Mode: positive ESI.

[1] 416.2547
106.0653 <105> <C7H8N+>
107.0688 <12>
132.0447 <70> <C8H6NO+>
133.0485 <12>
150.0553 <1000> <C8H8NO2+>
151.0588 <147>
206.1181 <59> <C12H16NO2+>
207.1212 <18>
243.1121 <11>
269.0915 <33>
287.1031 <18>
305.1139 <23>
Which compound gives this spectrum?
C23H34N3O4+; most likely C23H30N2O4 as [M+NH4]+. No structure assigned. Estimated probability 0.97. Retention time: 6.3 min.
Chance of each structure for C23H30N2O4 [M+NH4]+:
CC(C)COC(=O)Nc1ccc(Cc2ccc(NC(=O)OCC(C)C)cc2)cc1 (0.10)
CC(C)(C)OC(=O)Nc1ccc(Cc2ccc(NC(=O)OC(C)(C)C)cc2)cc1 (0.09)
CCC(C)OC(=O)Nc1ccc(Cc2ccc(NC(=O)OC(C)CC)cc2)cc1 (0.06)
CCCCOC(=O)Nc1ccc(Cc2ccc(NC(=O)OCCCC)cc2)cc1 (0.05)
CC(C)(C)OC(=O)c1cc(Cc2ccc(N)c(C(=O)OC(C)(C)C)c2)ccc1N (0.03)
something else (0.67)

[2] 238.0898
59.0497 <56> <C3H7O+>
97.0647 <17>
105.0335 <122> <C7H5O+>
107.9668 <18>
123.0437 <17>
123.0806 <47> <C8H11O+>
125.0604 <19>
149.0599 <27>
163.0757 <83> <C10H11O2+ (loss of C2H5NS)>
179.1069 <47> <C11H15O2+ (loss of CHNS)>
205.0555 <17>
220.0794 <1000> <C12H14NOS+ (loss of H2O)>
221.0827 <54>
238.0898 <275> <C12H16NO2S+ (precursor)>
Best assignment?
Ion formula C12H16NO2S+; adduct and structure open. Estimated probability 0.96. Retention time: 3.6 min.

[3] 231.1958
57.0704 <28>
67.0547 <36>
69.0703 <40> <C5H9+>
71.0494 <16>
93.0698 <17>
95.0859 <17>
97.0650 <17>
109.1015 <1000> <C8H13+>
110.1048 <42>
127.1122 <399> <C8H15O+>
128.1154 <17>
137.0966 <18>
145.1230 <164> <C8H17O2+ (loss of C5H10O)>
151.1484 <20>
Identity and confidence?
C13H27O3+; most likely C13H26O3 as [M+H]+. No structure assigned. Class: Fatty Acyls. Estimated probability 0.99. Retention time: 4.2 min.

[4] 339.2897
69.0704 <404> <C5H9+>
81.0700 <217> <C6H9+>
95.0857 <482> <C7H11+>
109.1014 <1000> <C8H13+>
111.0808 <250> <C7H11O+>
111.1169 <188> <C8H15+>
121.1012 <225> <C9H13+>
123.1170 <501> <C9H15+>
137.0965 <459> <C9H13O+>
137.1330 <187> <C10H17+>
149.1328 <268> <C11H17+>
151.1481 <563> <C11H19+>
191.1796 <266> <C14H23+>
321.2795 <330> <C21H37O2+ (loss of H2O)>
Identity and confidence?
Ion formula C21H39O3+; adduct and structure open. Estimated probability 0.99. Retention time: 6.5 min.

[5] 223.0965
72.9374 <10>
113.9640 <117>
131.9747 <14>
141.9590 <141>
149.0237 <1000> <C8H5O3+ (loss of C4H10O)>
150.0272 <46>
155.9747 <11>
159.9693 <59>
165.0555 <12>
177.0550 <167> <C10H9O3+ (loss of C2H6O)>
223.0945 <11> <C12H15O4+ (precursor)>
Annotation?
[M+H]+ of C12H14O4: Diethyl phthalate, CCOC(=O)c1ccccc1C(=O)OCC. Class: Benzene and substituted derivatives. Estimated probability 0.94. Retention time: 4.6 min.
Chance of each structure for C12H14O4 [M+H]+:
Diethyl phthalate, CCOC(=O)c1ccccc1C(=O)OCC (0.94)
something else (0.06)

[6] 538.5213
82.0654 <12>
95.0856 <12>
236.2370 <18>
252.2690 <110> <C17H34N+>
253.2718 <13>
256.2634 <20>
264.2690 <1000> <C18H34N+>
265.2726 <108>
282.2795 <136> <C18H36NO+>
283.2825 <12>
Best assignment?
Level 3: Cer 18:1;O2/16:0 | C34H67NO3 | [M+H]+. Retention time: 9.4 min.

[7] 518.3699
123.0806 <70> <C8H11O+>
141.0548 <81> <C7H9O3+>
149.0602 <130> <C9H9O2+>
151.0756 <469> <C9H11O2+>
169.0499 <659> <C8H9O4+>
169.0862 <173> <C9H13O3+>
179.0707 <175> <C10H11O3+>
195.0657 <578> <C10H11O4+>
197.0815 <695> <C10H13O4+>
213.0762 <316> <C10H13O5+>
223.0604 <517> <C11H11O5+>
241.0710 <1000> <C11H13O6+>
242.0748 <81>
251.1278 <131> <C14H19O4+>
Best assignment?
C27H52NO8+; most likely C27H48O8 as [M+NH4]+. No structure assigned. Estimated probability 0.94. Retention time: 7.5 min.

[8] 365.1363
195.2059 <42>
198.8966 <41>
243.0995 <174> <C13H16NaO3+>
244.1001 <47>
365.1365 <1000> <C20H22NaO5+ (precursor)>
Identity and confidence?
Ion formula C20H22NaO5+; adduct and structure open. Estimated probability 0.93. Retention time: 6.0 min.

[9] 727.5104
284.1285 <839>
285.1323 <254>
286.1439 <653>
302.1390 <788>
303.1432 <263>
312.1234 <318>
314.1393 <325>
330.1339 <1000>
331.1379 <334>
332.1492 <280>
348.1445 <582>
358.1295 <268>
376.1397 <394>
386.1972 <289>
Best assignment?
No annotation. Retention time: 8.0 min.

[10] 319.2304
55.0184 <295> <C3H3O+>
57.0704 <631> <C4H9+>
71.0859 <477> <C5H11+>
73.0288 <1000> <C3H5O2+>
79.0216 <125> <C2H7OS+>
85.1015 <314> <C6H13+>
89.0597 <33>
97.0649 <60> <C6H9O+>
101.0599 <81> <C5H9O2+>
109.0647 <45> <C7H9O+>
115.0758 <45> <C6H11O2+>
123.0806 <49> <C8H11O+>
125.0598 <37>
133.0322 <647> <C5H9O2S+>
Which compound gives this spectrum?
Ion formula probably C17H35O3S+. Estimated probability 0.69. Retention time: 6.5 min.
Chance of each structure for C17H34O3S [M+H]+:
dodecyl 3-(2-hydroxyethylsulfanyl)propanoate, CCCCCCCCCCCCOC(=O)CCSCCO (0.23)
something else (0.77)

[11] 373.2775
57.0704 <113> <C4H9+>
71.0860 <90> <C5H11+>
83.0857 <126> <C6H11+>
85.0109 <98> <C4H5S+>
90.9766 <97>
105.0007 <144> <C3H5O2S+>
107.0856 <157> <C8H11+>
120.9956 <84> <C3H5O3S+>
123.0808 <68> <C8H11O+>
137.0968 <223> <C9H13O+>
141.0737 <1000> <C8H13S+>
169.0689 <239> <C9H13OS+>
187.0793 <273> <C9H15O2S+>
205.0887 <125>
Best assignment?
C21H41O3S+; most likely C21H40O3S as [M+H]+. No structure assigned. Estimated probability 0.90. Retention time: 7.3 min.

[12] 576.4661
55.0184 <21>
55.0547 <14>
57.0704 <265> <C4H9+>
69.0703 <61> <C5H9+>
71.0859 <203> <C5H11+>
73.0288 <182> <C3H5O2+>
77.0059 <26>
83.0857 <45> <C6H11+>
85.1014 <169> <C6H13+>
97.1013 <82> <C7H13+>
105.0007 <1000> <C3H5O2S+>
111.1171 <46> <C8H15+>
123.0113 <36>
345.2110 <17>
Which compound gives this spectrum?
C32H66NO5S+; most likely C32H62O5S as [M+NH4]+. No structure assigned. Estimated probability 0.91. Retention time: 8.7 min.
Chance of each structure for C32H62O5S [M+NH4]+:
CCCCCCCCCCCCCCOC(=O)CCS(=O)CCC(=O)OCCCCCCCCCCCC (in silico) (0.20)
something else (0.80)

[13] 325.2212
57.0340 <1000> <C3H5O+>
59.0497 <576> <C3H7O+>
69.0703 <101> <C5H9+>
73.0287 <388> <C3H5O2+>
73.0654 <74> <C4H9O+>
75.0444 <647> <C3H7O2+>
85.0653 <68> <C5H9O+>
91.0390 <78> <C3H7O3+>
97.0650 <219> <C6H9O+>
99.0808 <114> <C6H11O+>
113.0600 <235> <C6H9O2+>
115.0758 <413> <C6H11O2+>
131.0708 <74> <C6H11O3+>
133.0861 <236> <C6H13O3+>
Which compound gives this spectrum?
C15H33O7+; most likely C15H32O7 as [M+H]+. No structure assigned. Estimated probability 0.92. Retention time: 2.8 min.
Chance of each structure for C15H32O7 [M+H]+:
CC(O)COCC(COCC(C)OCC(C)O)OCC(C)O (0.12)
CC(O)COC(C)COCC(O)COC(C)COC(C)CO (0.05)
something else (0.83)

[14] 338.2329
107.0857 <135> <C8H11+>
107.9664 <45>
125.0967 <37>
134.0968 <106> <C9H12N+>
135.0809 <97> <C9H11O+>
152.1076 <190> <C9H14NO+>
153.0915 <160> <C9H13O2+>
162.0916 <349> <C10H12NO+>
180.1023 <1000> <C10H14NO2+>
181.1067 <53>
190.0876 <56>
208.0973 <766> <C11H14NO3+>
209.1001 <50>
226.1077 <109> <C11H16NO4+>
Which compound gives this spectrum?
Ion formula C19H32NO4+; adduct and structure open. Estimated probability 1.00. Retention time: 6.3 min.

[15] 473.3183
57.0707 <33>
95.0861 <16>
109.1020 <13>
123.0425 <14>
197.0803 <17>
249.0679 <68> <C13H14O3P+>
305.1308 <377> <C17H22O3P+>
306.1342 <110>
328.6908 <12>
361.1933 <1000> <C21H30O3P+>
362.1967 <413>
363.2012 <28>
417.2572 <63> <C25H38O3P+ (loss of C4H8)>
418.2585 <25>
Best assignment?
C29H46O3P+; most likely C29H45O3P as [M+H]+. No structure assigned. Class: Benzene and substituted derivatives. Estimated probability 0.94. Retention time: 8.2 min.
Chance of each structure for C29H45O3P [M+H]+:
CC(C)(C)c1ccc(OP(C)(=O)Oc2ccc(C(C)(C)C)cc2C(C)(C)C)c(C(C)(C)C)c1 (0.25)
bis(2,4-ditert-butylphenyl) methyl phosphite, COP(Oc1ccc(C(C)(C)C)cc1C(C)(C)C)Oc1ccc(C(C)(C)C)cc1C(C)(C)C (0.14)
Cc1cc(C(C)(C)C)c(OP(O)Oc2ccc(C(C)(C)C)cc2C(C)(C)C)c(C(C)(C)C)c1 (0.11)
something else (0.50)

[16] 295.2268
107.0856 <120> <C8H11+>
109.1015 <103> <C8H13+>
121.1015 <113> <C9H13+>
123.0418 <162>
123.0808 <150> <C8H11O+>
135.1173 <129> <C10H15+>
137.0965 <125> <C9H13O+>
151.1116 <159> <C10H15O+>
231.2110 <229> <C17H27+ (loss of CH2O2 + H2O)>
237.1099 <161>
249.2216 <899> <C17H29O+ (loss of CH2O2)>
250.2243 <100>
277.2165 <1000> <C18H29O2+ (loss of H2O)>
278.2199 <192>
Annotation?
C18H31O3+; most likely C18H30O3 as [M+H]+. No structure assigned. Estimated probability 0.85. Retention time: 5.5 min.
Chance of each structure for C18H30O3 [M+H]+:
13-(3-oxocyclopenten-1-yl)tridecanoic acid, O=C(O)CCCCCCCCCCCCC1=CC(=O)CC1 (0.08)
CCCCCC1=C(CCCCCCCC(=O)O)CCC1=O (in silico) (0.04)
8-((1R,5S)-2-oxo-5-pentylcyclopent-3-en-1-yl)octanoic acid, CCCCCC1C=CC(=O)C1CCCCCCCC(=O)O (0.04)
something else (0.84)

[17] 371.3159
55.0549 <70> <C4H7+>
57.0704 <210> <C4H9+ from *CCCC>
71.0859 <240> <C5H11+>
83.0495 <66> <C5H7O+>
101.0599 <536> <C5H9O2+>
109.1015 <43>
111.0443 <1000> <C6H7O2+>
112.0475 <39>
123.0416 <37>
129.0550 <961> <C6H9O3+>
147.0656 <341> <C6H11O4+>
What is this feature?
Putatively Di(2-ethylhexyl) adipate (C22H42O4, [M+H]+): C(CC)CC(CC)COC(=O)CCCCC(=O)OCC(CC)CCCC Stereochemistry is not determined. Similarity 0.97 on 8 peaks. Retention time: 8.1 min.

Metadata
Organism: Homo sapiens
Mass spectrometer: Q Exactive
Method: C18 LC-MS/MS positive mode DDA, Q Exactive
Treatment: no bleaching (control)
Material: tooth crown (enamel and dentin)
Dataset: phase 3 300 human teeth samples
Accession: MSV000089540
